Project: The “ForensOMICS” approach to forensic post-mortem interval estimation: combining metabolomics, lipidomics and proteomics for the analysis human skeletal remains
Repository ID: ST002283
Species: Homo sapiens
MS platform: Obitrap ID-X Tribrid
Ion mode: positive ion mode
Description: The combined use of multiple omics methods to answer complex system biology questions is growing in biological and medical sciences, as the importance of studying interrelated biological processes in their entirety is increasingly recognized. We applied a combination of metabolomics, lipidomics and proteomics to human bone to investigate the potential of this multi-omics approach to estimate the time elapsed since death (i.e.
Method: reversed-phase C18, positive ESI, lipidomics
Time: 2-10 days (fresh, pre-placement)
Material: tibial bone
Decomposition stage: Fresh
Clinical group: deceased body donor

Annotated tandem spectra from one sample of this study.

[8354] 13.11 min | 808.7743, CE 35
563.540 100 C37H71O3+
535.509 82 C35H67O3+
523.473 26 C33H63O4+
509.492 22 C33H65O3+
549.485 20
481.462 15 C31H61O3+
537.526 11
562.221 10
241.000 10
206.917 9
289.799 9
168.871 9
95.085 9 C7H11+
198.860 8
97.101 8 C7H13+
143.093 8
111.117 7 C8H15+
ID: Tentative composition C51H102NO5+.

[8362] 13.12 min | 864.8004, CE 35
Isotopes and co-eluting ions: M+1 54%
592.538 100
566.522 81
578.522 74
591.535 45 C38H71O4+
565.519 42 C36H69O4+
577.519 35 C37H69O4+
564.506 25
95.085 15 C7H11+
563.503 13 C36H67O4+
606.554 12
109.101 9 C8H13+
580.538 6
605.550 5 C39H73O4+
97.101 5 C7H13+
552.507 5
123.117 5 C9H15+
265.252 4 C18H33O+
579.534 4
135.117 3
594.554 3
121.101 3
111.117 2
239.237 2
ID: Lipid: TG 51:1 (C54H102O6, [M+NH4]+).

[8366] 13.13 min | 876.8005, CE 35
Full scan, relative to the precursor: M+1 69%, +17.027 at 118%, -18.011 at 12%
577.519 100 C37H69O4+
603.535 57 C39H71O4+
95.085 6 C7H11+
575.503 5 C37H67O4+
265.252 5 C18H33O+
605.550 4
109.101 3
135.116 3
121.101 3
579.534 2
97.101 2
ID: Lipid: TG 52:2 (C55H102O6, [M+NH4]+).

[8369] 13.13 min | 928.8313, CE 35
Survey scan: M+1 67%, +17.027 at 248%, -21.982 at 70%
629.550 100 C41H73O4+
655.566 79 C43H75O4+
627.535 69 C41H71O4+
579.535 53 C37H71O4+
605.550 52 C39H73O4+
603.535 40 C39H71O4+
601.518 32 C39H69O4+
631.565 30 C41H75O4+
577.520 27
315.268 25 C22H35O+
339.289 24 C21H39O3+
95.085 23 C7H11+
341.307 16 C24H39N+•
109.101 16 C8H13+
121.101 15 C9H13+
135.117 13 C10H15+
119.086 11 C9H11+
297.257 11 C22H33+
97.101 10 C7H13+
498.017 10
682.788 9
107.086 9 C8H11+
382.119 8
149.854 8
159.116 8 C12H15+
681.604 8
633.584 8
143.067 7
ID: Lipid: TG 56:4 (C59H106O6, [M+NH4]+).

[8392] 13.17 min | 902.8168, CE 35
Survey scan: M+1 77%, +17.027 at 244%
603.534 100 C39H71O4+
605.550 8 C39H73O4+
601.519 7 C39H69O4+
95.085 5 C7H11+
265.252 4
121.101 3
135.117 3
339.289 3
97.101 2
109.101 2
ID: triacylglycerol; TG 54:3; C57H104O6; [M+NH4]+.

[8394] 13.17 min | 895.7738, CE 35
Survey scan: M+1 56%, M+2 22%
895.772 100 precursor
591.535 4 C38H71O4+
613.516 3
603.534 2 C39H71O4+
625.516 1 C39H70NaO4+
95.085 1 C7H11+
639.531 1 C40H72NaO4+
109.101 1 C8H13+
121.101 1 C9H13+
599.501 1
135.117 1 C10H15+
674.948 1
ID: Ion C56H104NaO6+, likely [M+Na]+ of C56H104O6; structure open. Likely class: Glycerolipids.

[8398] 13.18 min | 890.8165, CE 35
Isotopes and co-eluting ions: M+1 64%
591.534 100 C38H71O4+
603.535 46 C39H71O4+
617.550 18 C40H73O4+
577.519 16 C37H69O4+
589.519 13 C38H69O4+
605.550 10 C39H73O4+
95.085 8 C7H11+
121.101 4 C9H13+
109.101 4 C8H13+
265.253 4 C18H33O+
135.117 3
97.101 3
93.070 2
ID: Level 3: TG 53:2 | C56H104O6 | [M+NH4]+.

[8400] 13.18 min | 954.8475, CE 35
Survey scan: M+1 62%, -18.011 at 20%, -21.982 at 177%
605.550 100 C39H73O4+
655.567 90 C43H75O4+
653.550 64 C43H73O4+
951.228 26
315.267 24 C22H35O+
658.274 20
95.085 17 C7H11+
573.157 17
403.084 15
284.007 14
178.841 14
129.842 14
256.741 13
109.101 13 C8H13+
138.951 13
133.086 11
97.976 9
ID: Ion C61H112NO6+, likely [M+NH4]+ of C61H108O6; structure open. Likely class: Glycerolipids.

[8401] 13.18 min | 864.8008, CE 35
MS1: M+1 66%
592.538 100
566.522 83
578.522 72
591.534 45 C38H71O4+
565.519 40 C36H69O4+
577.519 37 C37H69O4+
564.506 35
606.554 20
95.085 16 C7H11+
563.503 13 C36H67O4+
109.101 10 C8H13+
580.538 9
605.550 8 C39H73O4+
552.507 6
579.534 6 C37H71O4+
97.101 5 C7H13+
123.116 4 C9H15+
135.116 4
594.551 4
593.549 3
265.252 3
133.086 3
551.502 3
137.132 3
121.101 3
110.104 3
620.571 3
93.070 2
ID: [M+NH4]+ of TG 51:1, C54H102O6 (rule-based lipid annotation).

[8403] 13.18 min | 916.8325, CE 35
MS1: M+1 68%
617.550 100 C40H73O4+
603.535 53 C39H71O4+
619.565 10 C40H75O4+
601.519 7 C39H69O4+
95.085 6 C7H11+
135.117 5 C10H15+
265.252 5 C18H33O+
615.535 4 C40H71O4+
109.101 4 C8H13+
589.519 4 C38H69O4+
631.566 4
121.101 4
97.101 3
339.289 3
93.070 2
629.551 2
149.132 2
247.242 2
ID: triacylglycerol; TG 55:3; C58H106O6; [M+NH4]+. Only the total of carbons and double bonds is known.

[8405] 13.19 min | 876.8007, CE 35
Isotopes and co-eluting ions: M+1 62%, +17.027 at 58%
577.519 100 C37H69O4+
603.535 56 C39H71O4+
95.085 7 C7H11+
265.252 5 C18H33O+
575.504 4 C37H67O4+
121.101 4
109.101 4
605.548 3
135.117 3
579.532 2
97.101 2
247.242 2
ID: Level 3: TG 52:2 | C55H102O6 | [M+NH4]+.

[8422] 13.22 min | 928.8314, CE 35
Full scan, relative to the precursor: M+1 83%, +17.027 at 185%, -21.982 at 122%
605.550 100 C39H73O4+
629.549 49 C41H73O4+
627.534 38 C41H71O4+
95.085 25 C7H11+
601.519 20 C39H69O4+
603.532 20 C39H71O4+
631.565 20 C41H75O4+
271.242 19 C20H31+
579.534 18 C37H71O4+
121.101 16 C9H13+
339.290 15 C21H39O3+
419.982 15
736.133 14
204.126 14
493.162 14
340.803 13
261.252 12
119.123 10
117.940 9
121.869 8
111.867 8
103.108 7
ID: Tentative composition C59H110NO6+.

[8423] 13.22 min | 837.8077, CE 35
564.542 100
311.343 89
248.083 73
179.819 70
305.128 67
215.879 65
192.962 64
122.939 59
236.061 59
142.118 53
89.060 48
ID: Unassigned.

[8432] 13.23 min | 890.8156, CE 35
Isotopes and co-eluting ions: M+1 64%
591.534 100 C38H71O4+
603.535 44 C39H71O4+
617.550 30 C40H73O4+
577.518 25 C37H69O4+
589.518 16 C38H69O4+
605.550 12 C39H73O4+
95.085 11 C7H11+
121.101 8 C9H13+
593.550 7 C38H73O4+
109.101 7 C8H13+
265.252 7 C18H33O+
97.101 5 C7H13+
135.117 5 C10H15+
575.502 4 C37H67O4+
619.564 3
93.070 3
247.241 3
111.117 3
123.117 3
107.085 2
149.132 2
233.226 2
ID: Lipid: TG 53:2 (C56H104O6, [M+NH4]+).

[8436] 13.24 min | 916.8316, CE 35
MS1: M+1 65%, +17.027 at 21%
617.550 100 C40H73O4+
603.534 61 C39H71O4+
619.566 8 C40H75O4+
95.085 8 C7H11+
601.518 7 C39H69O4+
135.116 5 C10H15+
121.101 5 C9H13+
109.101 4 C8H13+
265.252 4
339.289 4
615.534 3
97.101 3
123.116 3
149.132 3
93.069 3
589.520 2
247.242 2
ID: triacylglycerol; TG 55:3; C58H106O6; [M+NH4]+.

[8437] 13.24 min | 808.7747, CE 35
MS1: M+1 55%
535.508 100 C35H67O3+
563.539 95 C37H71O3+
537.524 89 C35H69O3+
509.493 81 C33H65O3+
549.487 36
591.571 19 C39H75O3+
521.456 16
523.472 11 C33H63O4+
95.085 5 C7H11+
394.771 5
481.462 5
283.704 5
731.001 5
378.144 5
97.101 4 C7H13+
121.101 4 C9H13+
123.066 4
100.993 4
121.150 4
119.890 4
123.116 4
88.954 3
87.099 2
ID: Ion C51H102NO5+, likely [M+NH4]+ of C51H98O5; structure open. Likely class: Glycerolipids.

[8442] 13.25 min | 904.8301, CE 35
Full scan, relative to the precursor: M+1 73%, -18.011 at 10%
605.549 100 C39H73O4+
603.534 51 C39H71O4+
95.085 7 C7H11+
604.538 6
577.519 6 C37H69O4+
265.252 5 C18H33O+
109.101 5 C8H13+
631.565 5 C41H75O4+
121.101 4 C9H13+
97.101 4
135.116 4
617.552 2
133.086 2
ID: triacylglycerol; TG 54:2; C57H106O6; [M+NH4]+.

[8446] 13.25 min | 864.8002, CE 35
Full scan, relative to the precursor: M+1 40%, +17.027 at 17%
591.535 100 C38H71O4+
565.518 79 C36H69O4+
577.519 67 C37H69O4+
563.503 37 C36H67O4+
551.503 22 C35H67O4+
605.550 15 C39H73O4+
579.534 14 C37H71O4+
95.085 12 C7H11+
549.487 9 C35H65O4+
109.101 7 C8H13+
135.117 6 C10H15+
133.085 6
573.486 6
97.101 5 C7H13+
121.101 5 C9H13+
829.732 4
593.549 3
679.410 3
123.116 3
93.070 3
452.709 3
393.058 3
564.505 3
478.909 3
251.237 2
747.245 2
426.100 2
95.088 2
ID: Level 3: TG 51:1 | C54H102O6 | [M+NH4]+.

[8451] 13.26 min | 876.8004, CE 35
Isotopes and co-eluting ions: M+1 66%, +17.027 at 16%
579.533 100 C37H71O4+
577.519 96 C37H69O4+
605.549 93 C39H73O4+
591.535 19 C38H71O4+
578.522 15
95.085 13 C7H11+
109.101 10 C8H13+
604.538 7
97.101 6 C7H13+
265.252 5 C18H33O+
133.086 5
551.504 5 C35H67O4+
121.101 4 C9H13+
135.117 3
861.614 3
177.112 3
123.117 3
593.549 3
239.237 2
603.533 2
341.305 2
111.117 2
ID: Lipid: TG 52:2 (C55H102O6, [M+NH4]+).

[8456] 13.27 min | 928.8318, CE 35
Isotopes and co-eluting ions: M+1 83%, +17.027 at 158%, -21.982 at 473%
607.566 100 C39H75O4+
629.552 61 C41H73O4+
627.534 52 C41H71O4+
601.519 29 C39H69O4+
605.548 27 C39H73O4+
242.094 24 C15H14O3+•
269.226 23 C20H29+
341.303 22 C21H41O3+
903.368 20
203.179 19 C15H23+
390.068 18
313.678 18
199.147 18 C15H19+
282.235 17 C21H30+•
452.886 17
253.942 16
220.885 16
159.162 15
134.979 14
143.919 14
123.096 12
95.085 12 C7H11+
97.874 10
99.996 10
ID: Ion C59H110NO6+, likely [M+NH4]+ of C59H106O6; structure open. Likely class: Glycerolipids.

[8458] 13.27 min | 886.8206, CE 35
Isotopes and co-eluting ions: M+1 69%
589.556 100 C39H73O3+
587.539 77 C39H71O3+
563.538 24 C37H71O3+
601.516 18 C39H69O4+
508.412 15 C31H56O5+•
754.815 14 C53H104N+ (loss of C4H4O5)
444.691 13
488.714 12
97.101 11 C7H13+
153.827 10
142.140 10
104.963 9
95.085 9 C7H11+
95.984 8
92.966 7
92.041 6
ID: Tentative composition C57H108NO5+.

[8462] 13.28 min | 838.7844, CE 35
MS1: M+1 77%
566.523 100
565.519 60 C36H69O4+
552.507 42
551.504 32 C35H67O4+
537.486 29 C34H65O4+
338.142 29
783.966 28
538.495 27
353.874 26
527.505 25
205.764 25
188.038 23
151.951 22
134.133 20
119.893 20
103.900 19
126.993 18
121.065 18 C8H9O+
110.101 16
118.133 16
ID: [M+NH4]+ of TG 49:0, C52H100O6 (rule-based lipid annotation).
